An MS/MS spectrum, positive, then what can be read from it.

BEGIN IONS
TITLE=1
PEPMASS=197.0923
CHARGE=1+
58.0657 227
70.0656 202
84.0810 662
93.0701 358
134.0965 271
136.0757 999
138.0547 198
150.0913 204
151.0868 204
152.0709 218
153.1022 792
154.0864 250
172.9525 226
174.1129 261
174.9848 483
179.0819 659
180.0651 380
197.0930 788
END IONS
C9H13N2O3+; most likely C9H12N2O3 as [M+H]+. No structure assigned. Confidence 0.72. tR 1.0 min.
Peak formulas, by exact mass: 197.0930 = precursor; 180.0651 = C9H10NO3+ (loss of NH3); 179.0819 = C9H11N2O2+ (loss of H2O); 154.0864 = C8H12NO2+ (loss of HNCO); 153.1022 = C8H13N2O+ (loss of CO2); 152.0709 = C8H10NO2+ (loss of CH3NO); 151.0868 = C8H11N2O+ (loss of CH2O2); 138.0547 = C7H8NO2+ (loss of C2H5NO); 136.0757 = C8H10NO+ (loss of CH3NO2); 93.0701 = C7H9+ (loss of C2H4N2O3); 84.0810 = C5H10N+ (loss of C4H3NO3); 70.0656 = C4H8N+ (loss of C5H5NO3); 58.0657 = C3H8N+ (loss of C6H5NO3)

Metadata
Species: Mus musculus
Acquired on: Q Exactive
Preparation in this study: C18 reversed-phase UHPLC with Thermo Q Exactive, positive polarity LC-MS/MS.
Study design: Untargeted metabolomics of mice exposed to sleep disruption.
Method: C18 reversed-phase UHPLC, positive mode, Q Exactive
Strain: C57BL/6N
Treatment: sleep disruption (group not specified)
Title: ONR MouseStudy
